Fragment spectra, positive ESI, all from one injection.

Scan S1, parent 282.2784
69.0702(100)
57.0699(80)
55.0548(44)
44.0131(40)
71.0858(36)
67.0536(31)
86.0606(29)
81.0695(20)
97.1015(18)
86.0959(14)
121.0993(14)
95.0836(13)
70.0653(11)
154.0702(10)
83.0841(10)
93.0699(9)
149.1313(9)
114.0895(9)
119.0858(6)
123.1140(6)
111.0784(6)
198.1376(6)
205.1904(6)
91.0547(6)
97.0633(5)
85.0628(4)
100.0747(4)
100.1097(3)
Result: Composition C18H36NO+; not identified further. Confidence 1.00. Elutes at 13.8 min.
Annotated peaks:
44.0131 CH2NO+
55.0548 C4H7+
57.0699 C4H9+
67.0536 C5H7+
69.0702 C5H9+
70.0653 C4H8N+
71.0858 C5H11+
81.0695 C6H9+
86.0606 C4H8NO+
86.0959 C5H12N+
91.0547 C7H7+
93.0699 C7H9+
97.1015 C7H13+
119.0858 C9H11+

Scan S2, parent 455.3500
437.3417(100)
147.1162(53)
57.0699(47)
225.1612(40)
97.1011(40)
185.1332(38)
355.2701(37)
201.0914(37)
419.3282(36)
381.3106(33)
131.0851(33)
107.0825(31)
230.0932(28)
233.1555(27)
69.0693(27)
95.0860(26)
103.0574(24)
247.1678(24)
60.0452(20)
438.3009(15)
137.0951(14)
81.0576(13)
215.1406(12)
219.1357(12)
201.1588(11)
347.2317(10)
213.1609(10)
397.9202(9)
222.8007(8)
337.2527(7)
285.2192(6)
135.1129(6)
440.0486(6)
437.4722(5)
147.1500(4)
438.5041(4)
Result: Composition C30H47O3+; not identified further. Confidence 1.00. Elutes at 14.1 min.
Annotated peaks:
57.0699 C4H9+
69.0693 C5H9+
95.0860 C7H11+
97.1011 C7H13+
131.0851 C10H11+
147.1162 C11H15+
185.1332 C14H17+
201.0914 C13H13O2+
230.0932 C14H14O3+•
337.2527 C24H33O+
437.3417 C30H45O2+

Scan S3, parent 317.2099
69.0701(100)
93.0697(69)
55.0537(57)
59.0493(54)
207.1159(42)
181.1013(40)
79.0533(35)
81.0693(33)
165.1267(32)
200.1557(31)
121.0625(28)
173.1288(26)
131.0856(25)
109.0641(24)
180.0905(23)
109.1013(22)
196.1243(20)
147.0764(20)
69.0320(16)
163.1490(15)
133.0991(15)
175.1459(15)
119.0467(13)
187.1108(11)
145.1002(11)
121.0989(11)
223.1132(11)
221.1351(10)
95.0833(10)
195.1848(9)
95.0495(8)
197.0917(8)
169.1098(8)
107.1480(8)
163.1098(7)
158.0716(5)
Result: Composition C20H29O3+; not identified further. Confidence 0.99. Elutes at 14.2 min.
Annotated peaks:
55.0537 C4H7+
59.0493 C3H7O+
69.0701 C5H9+
79.0533 C6H7+
81.0693 C6H9+
93.0697 C7H9+
95.0495 C6H7O+
109.0641 C7H9O+
109.1013 C8H13+
131.0856 C10H11+
163.1490 C12H19+
165.1267 C11H17O+
196.1243 C15H16+•
200.1557 C15H20+•
Candidates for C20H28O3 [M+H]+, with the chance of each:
5,6-epoxyretinoate, CC(C=CC12OC1(C)CCCC2(C)C)=CC=CC(C)=CC(=O)O 0.23
hydroxyretinoate, CC(C=CC1=C(C)C(O)CCC1(C)C)=CC=CC(C)=CC(=O)O 0.04
other 0.73

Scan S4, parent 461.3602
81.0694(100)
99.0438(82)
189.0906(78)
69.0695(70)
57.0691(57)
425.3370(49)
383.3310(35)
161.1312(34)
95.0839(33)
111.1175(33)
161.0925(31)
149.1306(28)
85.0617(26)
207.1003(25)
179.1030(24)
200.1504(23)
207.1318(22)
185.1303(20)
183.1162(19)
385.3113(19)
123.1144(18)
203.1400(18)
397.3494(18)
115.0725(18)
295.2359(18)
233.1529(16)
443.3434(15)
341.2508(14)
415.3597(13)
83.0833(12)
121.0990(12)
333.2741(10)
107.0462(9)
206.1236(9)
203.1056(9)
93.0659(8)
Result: Composition C29H49O4+; not identified further. Confidence 0.94. Elutes at 13.2 min.
Annotated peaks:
57.0691 C4H9+
69.0695 C5H9+
81.0694 C6H9+
99.0438 C5H7O2+
111.1175 C8H15+
183.1162 C14H15+
189.0906 C12H13O2+
233.1529 C15H21O2+
383.3310 C27H43O+
385.3113 C26H41O2+

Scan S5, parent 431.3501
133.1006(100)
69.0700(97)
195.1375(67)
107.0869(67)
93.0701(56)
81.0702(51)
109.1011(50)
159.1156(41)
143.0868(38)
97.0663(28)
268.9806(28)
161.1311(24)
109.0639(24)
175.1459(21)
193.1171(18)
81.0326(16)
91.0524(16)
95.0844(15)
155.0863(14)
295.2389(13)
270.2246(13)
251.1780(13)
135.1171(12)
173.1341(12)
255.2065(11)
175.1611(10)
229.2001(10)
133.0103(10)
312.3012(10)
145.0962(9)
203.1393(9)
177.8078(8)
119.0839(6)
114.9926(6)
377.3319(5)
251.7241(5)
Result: Composition C28H47O3+; not identified further. Confidence 0.98. Elutes at 13.0 min.
Annotated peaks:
69.0700 C5H9+
81.0326 C5H5O+
81.0702 C6H9+
93.0701 C7H9+
109.0639 C7H9O+
109.1011 C8H13+
133.1006 C10H13+
135.1171 C10H15+
155.0863 C12H11+
195.1375 C12H19O2+

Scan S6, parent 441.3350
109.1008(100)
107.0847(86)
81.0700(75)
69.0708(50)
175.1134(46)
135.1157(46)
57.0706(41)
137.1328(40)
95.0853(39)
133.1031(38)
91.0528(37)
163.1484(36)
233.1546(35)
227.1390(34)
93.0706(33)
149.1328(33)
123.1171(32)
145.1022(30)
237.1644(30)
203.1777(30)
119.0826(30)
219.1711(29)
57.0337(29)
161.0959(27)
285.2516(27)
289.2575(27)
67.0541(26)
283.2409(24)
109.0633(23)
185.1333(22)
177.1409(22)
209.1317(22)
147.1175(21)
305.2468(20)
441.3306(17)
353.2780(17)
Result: Composition C29H45O3+; not identified further. Confidence 0.96. Elutes at 12.9 min.
Annotated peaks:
57.0337 C3H5O+
57.0706 C4H9+
67.0541 C5H7+
69.0708 C5H9+
81.0700 C6H9+
93.0706 C7H9+
95.0853 C7H11+
107.0847 C8H11+
109.1008 C8H13+
123.1171 C9H15+
137.1328 C10H17+
147.1175 C11H15+
149.1328 C11H17+
161.0959 C11H13O+
163.1484 C12H19+
185.1333 C14H17+
209.1317 C16H17+
233.1546 C15H21O2+
237.1644 C18H21+
283.2409 C21H31+
305.2468 C20H33O2+

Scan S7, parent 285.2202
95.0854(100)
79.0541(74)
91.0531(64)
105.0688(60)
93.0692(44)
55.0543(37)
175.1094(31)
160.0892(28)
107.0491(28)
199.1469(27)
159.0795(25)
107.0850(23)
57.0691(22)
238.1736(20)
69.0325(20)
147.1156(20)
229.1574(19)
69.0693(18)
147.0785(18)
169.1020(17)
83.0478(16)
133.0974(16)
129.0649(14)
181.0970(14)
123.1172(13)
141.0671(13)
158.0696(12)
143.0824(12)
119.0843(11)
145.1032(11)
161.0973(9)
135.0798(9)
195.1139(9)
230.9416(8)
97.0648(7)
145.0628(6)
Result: Composition C20H29O+; not identified further. Confidence 0.98. Elutes at 14.0 min.
Annotated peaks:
55.0543 C4H7+
57.0691 C4H9+
69.0325 C4H5O+
69.0693 C5H9+
79.0541 C6H7+
93.0692 C7H9+
95.0854 C7H11+
97.0648 C6H9O+
107.0491 C7H7O+
107.0850 C8H11+
123.1172 C9H15+
135.0798 C9H11O+
160.0892 C11H12O+•
169.1020 C13H13+

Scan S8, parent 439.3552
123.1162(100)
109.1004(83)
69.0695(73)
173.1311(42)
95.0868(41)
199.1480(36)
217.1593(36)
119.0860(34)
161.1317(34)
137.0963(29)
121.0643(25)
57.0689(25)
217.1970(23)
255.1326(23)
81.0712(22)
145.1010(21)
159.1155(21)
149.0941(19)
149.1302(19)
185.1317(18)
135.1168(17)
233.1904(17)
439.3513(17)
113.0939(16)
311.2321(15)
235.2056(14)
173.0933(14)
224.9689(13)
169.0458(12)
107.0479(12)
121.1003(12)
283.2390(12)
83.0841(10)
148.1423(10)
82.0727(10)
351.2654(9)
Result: Composition C30H47O2+; not identified further. Confidence 1.00. Elutes at 14.5 min.
Annotated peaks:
57.0689 C4H9+
69.0695 C5H9+
109.1004 C8H13+
119.0860 C9H11+
121.0643 C8H9O+
121.1003 C9H13+
123.1162 C9H15+
135.1168 C10H15+
137.0963 C9H13O+
145.1010 C11H13+
161.1317 C12H17+
185.1317 C14H17+
199.1480 C15H19+
217.1593 C15H21O+
233.1904 C16H25O+
235.2056 C16H27O+

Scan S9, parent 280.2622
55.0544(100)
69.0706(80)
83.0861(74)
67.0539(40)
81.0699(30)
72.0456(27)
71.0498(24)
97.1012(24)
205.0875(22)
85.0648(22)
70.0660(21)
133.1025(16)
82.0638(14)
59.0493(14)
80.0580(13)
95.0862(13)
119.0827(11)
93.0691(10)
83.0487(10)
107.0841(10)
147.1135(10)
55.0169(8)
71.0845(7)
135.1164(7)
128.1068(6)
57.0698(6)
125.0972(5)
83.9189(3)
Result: Composition C18H34NO+; not identified further. Confidence 0.94. Elutes at 13.0 min.
Annotated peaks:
55.0169 C3H3O+
55.0544 C4H7+
57.0698 C4H9+
59.0493 C3H7O+
67.0539 C5H7+
69.0706 C5H9+
70.0660 C4H8N+
71.0498 C4H7O+
81.0699 C6H9+
83.0487 C5H7O+
83.0861 C6H11+
85.0648 C5H9O+
93.0691 C7H9+
95.0862 C7H11+
97.1012 C7H13+
128.1068 C7H14NO+
135.1164 C10H15+

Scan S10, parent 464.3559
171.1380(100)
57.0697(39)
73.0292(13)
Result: Tetraethylene glycol di(2-ethylhexanoate), CCCCC(CC)C(=O)OCCOCCOCCOCCOC(=O)C(CC)CCCC; C24H46O7, [M+NH4]+. No standard was run. Class: Fatty Acyls. Confidence 0.91. Elutes at 13.8 min.
Annotated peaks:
57.0697 C4H9+ (piece *CCCC)
73.0292 C3H5O2+
171.1380 C10H19O2+ (piece *CCOC(=O)C(CC)CCCC)
Candidates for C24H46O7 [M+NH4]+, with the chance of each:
Tetraethylene glycol di(2-ethylhexanoate), CCCCC(CC)C(=O)OCCOCCOCCOCCOC(=O)C(CC)CCCC 0.91
other 0.09

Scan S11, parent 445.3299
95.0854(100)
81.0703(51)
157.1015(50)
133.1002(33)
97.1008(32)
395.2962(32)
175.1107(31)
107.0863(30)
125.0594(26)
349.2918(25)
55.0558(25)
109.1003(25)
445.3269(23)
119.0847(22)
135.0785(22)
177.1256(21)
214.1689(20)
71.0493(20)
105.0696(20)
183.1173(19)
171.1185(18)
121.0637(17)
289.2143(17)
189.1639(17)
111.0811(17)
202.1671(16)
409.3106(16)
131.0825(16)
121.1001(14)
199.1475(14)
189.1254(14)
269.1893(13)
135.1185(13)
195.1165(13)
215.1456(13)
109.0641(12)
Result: Composition C28H45O4+; not identified further. Confidence 0.91. Elutes at 12.7 min.
Annotated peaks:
71.0493 C4H7O+
81.0703 C6H9+
95.0854 C7H11+
97.1008 C7H13+
105.0696 C8H9+
107.0863 C8H11+
109.0641 C7H9O+
109.1003 C8H13+
111.0811 C7H11O+
119.0847 C9H11+
125.0594 C7H9O2+
157.1015 C12H13+
183.1173 C14H15+
189.1639 C14H21+
195.1165 C15H15+
199.1475 C15H19+
269.1893 C19H25O+
395.2962 C27H39O2+
409.3106 C28H41O2+
445.3269 precursor

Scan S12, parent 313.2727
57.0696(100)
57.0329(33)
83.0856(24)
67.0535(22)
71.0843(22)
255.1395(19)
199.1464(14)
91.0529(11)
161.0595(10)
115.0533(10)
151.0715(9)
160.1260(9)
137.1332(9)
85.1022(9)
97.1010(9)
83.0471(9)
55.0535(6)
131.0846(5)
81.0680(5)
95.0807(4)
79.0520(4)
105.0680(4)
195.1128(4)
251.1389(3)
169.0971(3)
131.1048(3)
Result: Composition C19H37O3+; not identified further. Class: Glycerolipids. Confidence 1.00. Elutes at 13.7 min.
Annotated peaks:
55.0535 C4H7+
57.0329 C3H5O+
57.0696 C4H9+
67.0535 C5H7+
83.0856 C6H11+
97.1010 C7H13+
131.0846 C10H11+
137.1332 C10H17+

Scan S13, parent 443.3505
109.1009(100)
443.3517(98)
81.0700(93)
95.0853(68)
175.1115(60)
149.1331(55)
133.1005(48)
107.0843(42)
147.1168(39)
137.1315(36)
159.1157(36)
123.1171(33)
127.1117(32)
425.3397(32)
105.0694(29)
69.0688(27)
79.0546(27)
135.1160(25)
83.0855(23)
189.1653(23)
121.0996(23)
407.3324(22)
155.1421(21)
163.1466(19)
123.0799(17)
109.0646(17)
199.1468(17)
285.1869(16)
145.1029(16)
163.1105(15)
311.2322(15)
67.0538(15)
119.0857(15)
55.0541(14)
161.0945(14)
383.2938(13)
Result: Likely formula C29H46O3 ([M+H]+, ion C29H47O3+). Confidence 0.83. Elutes at 12.5 min.
Annotated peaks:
55.0541 C4H7+
67.0538 C5H7+
79.0546 C6H7+
81.0700 C6H9+
83.0855 C6H11+
95.0853 C7H11+
105.0694 C8H9+
109.0646 C7H9O+
109.1009 C8H13+
119.0857 C9H11+
123.0799 C8H11O+
123.1171 C9H15+
127.1117 C8H15O+
133.1005 C10H13+
135.1160 C10H15+
137.1315 C10H17+
147.1168 C11H15+
149.1331 C11H17+
155.1421 C10H19O+
175.1115 C12H15O+
383.2938 C26H39O2+
407.3324 C29H43O+
425.3397 C29H45O2+
443.3517 precursor

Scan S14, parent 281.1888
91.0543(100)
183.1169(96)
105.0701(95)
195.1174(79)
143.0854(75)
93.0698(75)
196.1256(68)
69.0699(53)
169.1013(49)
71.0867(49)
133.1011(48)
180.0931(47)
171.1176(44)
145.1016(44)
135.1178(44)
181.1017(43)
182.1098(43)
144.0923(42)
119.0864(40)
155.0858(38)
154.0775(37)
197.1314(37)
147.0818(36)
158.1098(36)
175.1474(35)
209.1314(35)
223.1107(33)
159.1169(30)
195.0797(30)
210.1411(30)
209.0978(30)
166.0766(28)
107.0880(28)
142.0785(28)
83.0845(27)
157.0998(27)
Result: Composition C20H25O+; not identified further. Confidence 0.97. Elutes at 13.9 min.
Annotated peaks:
69.0699 C5H9+
91.0543 C7H7+
93.0698 C7H9+
105.0701 C8H9+
119.0864 C9H11+
133.1011 C10H13+
135.1178 C10H15+
142.0785 C11H10+•
143.0854 C11H11+
145.1016 C11H13+
154.0775 C12H10+•
155.0858 C12H11+
158.1098 C12H14+•
159.1169 C12H15+
169.1013 C13H13+
171.1176 C13H15+
175.1474 C13H19+
180.0931 C14H12+•
181.1017 C14H13+
182.1098 C14H14+•
183.1169 C14H15+
195.0797 C14H11O+
195.1174 C15H15+
196.1256 C15H16+•
210.1411 C16H18+•

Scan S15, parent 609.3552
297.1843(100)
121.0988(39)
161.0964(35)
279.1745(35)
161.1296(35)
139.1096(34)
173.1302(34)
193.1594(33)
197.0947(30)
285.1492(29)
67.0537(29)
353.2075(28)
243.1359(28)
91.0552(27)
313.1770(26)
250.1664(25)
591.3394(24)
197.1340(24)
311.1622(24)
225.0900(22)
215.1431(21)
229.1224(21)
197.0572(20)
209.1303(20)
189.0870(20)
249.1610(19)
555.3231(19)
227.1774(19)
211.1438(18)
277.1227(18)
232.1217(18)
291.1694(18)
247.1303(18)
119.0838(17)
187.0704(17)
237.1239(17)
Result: No annotation. Elutes at 13.5 min.

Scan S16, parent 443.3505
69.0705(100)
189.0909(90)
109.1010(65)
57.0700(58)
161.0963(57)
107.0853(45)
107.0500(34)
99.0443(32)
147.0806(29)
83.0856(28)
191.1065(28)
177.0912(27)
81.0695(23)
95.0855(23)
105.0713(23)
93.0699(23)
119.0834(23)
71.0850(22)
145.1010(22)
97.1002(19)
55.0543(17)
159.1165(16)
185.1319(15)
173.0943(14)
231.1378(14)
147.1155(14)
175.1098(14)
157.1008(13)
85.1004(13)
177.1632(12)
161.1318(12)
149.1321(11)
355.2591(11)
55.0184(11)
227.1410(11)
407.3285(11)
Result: Composition C29H47O3+; not identified further. Confidence 1.00. Elutes at 13.2 min.
Annotated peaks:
55.0184 C3H3O+
55.0543 C4H7+
57.0700 C4H9+
69.0705 C5H9+
71.0850 C5H11+
81.0695 C6H9+
83.0856 C6H11+
85.1004 C6H13+
93.0699 C7H9+
95.0855 C7H11+
99.0443 C5H7O2+
107.0500 C7H7O+
107.0853 C8H11+
109.1010 C8H13+
145.1010 C11H13+
147.0806 C10H11O+
149.1321 C11H17+
157.1008 C12H13+
159.1165 C12H15+
161.0963 C11H13O+
161.1318 C12H17+
177.0912 C11H13O2+
177.1632 C13H21+
185.1319 C14H17+
189.0909 C12H13O2+
191.1065 C12H15O2+
231.1378 C15H19O2+

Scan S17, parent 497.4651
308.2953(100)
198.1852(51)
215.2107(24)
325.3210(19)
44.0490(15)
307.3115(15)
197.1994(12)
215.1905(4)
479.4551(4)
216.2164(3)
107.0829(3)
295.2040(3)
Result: Likely formula C30H60N2O3 ([M+H]+, ion C30H61N2O3+). Confidence 0.96. Elutes at 14.0 min.
Annotated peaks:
44.0490 C2H6N+
198.1852 C12H24NO+
307.3115 C20H39N2+
308.2953 C20H38NO+
325.3210 C20H41N2O+
Candidates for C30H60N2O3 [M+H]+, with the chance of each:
N-[2-(decanoylamino)ethyl]-12-hydroxyoctadecanamide, CCCCCCCCCC(=O)NCCNC(=O)CCCCCCCCCCC(O)CCCCCC 0.48
other 0.52

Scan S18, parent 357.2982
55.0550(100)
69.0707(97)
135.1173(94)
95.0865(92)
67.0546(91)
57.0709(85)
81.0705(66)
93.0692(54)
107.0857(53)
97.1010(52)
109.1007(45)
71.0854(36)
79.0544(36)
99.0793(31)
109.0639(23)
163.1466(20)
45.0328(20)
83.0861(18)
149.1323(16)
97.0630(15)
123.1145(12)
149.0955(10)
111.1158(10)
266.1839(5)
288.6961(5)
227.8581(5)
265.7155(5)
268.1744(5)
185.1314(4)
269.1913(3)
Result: Lipid MG 18:1 (C21H40O4, [M+H]+); chains and positions are not fixed. Confidence 0.94. Elutes at 13.9 min.
Annotated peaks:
45.0328 C2H5O+
55.0550 C4H7+
57.0709 C4H9+
67.0546 C5H7+
69.0707 C5H9+
71.0854 C5H11+
79.0544 C6H7+
81.0705 C6H9+
83.0861 C6H11+
93.0692 C7H9+
95.0865 C7H11+
97.1010 C7H13+
107.0857 C8H11+
109.0639 C7H9O+
109.1007 C8H13+
135.1173 C10H15+
149.0955 C10H13O+
149.1323 C11H17+

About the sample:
Sample origin: Sandwithia guyanensis
Instrument: 6520 Quadrupole Time-of-Flight LC/MS
Preparation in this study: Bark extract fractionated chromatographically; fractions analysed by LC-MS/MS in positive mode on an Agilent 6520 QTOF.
Study design: Untargeted LC-MS/MS profiling of a Sandwithia guyanensis bark extract and its chromatographic fractions. The runs are fractions of one extract, so no group comparison is designed.
Material: bark
Fraction: F9
Dataset: Sandwithia guyanensis extract and fractions
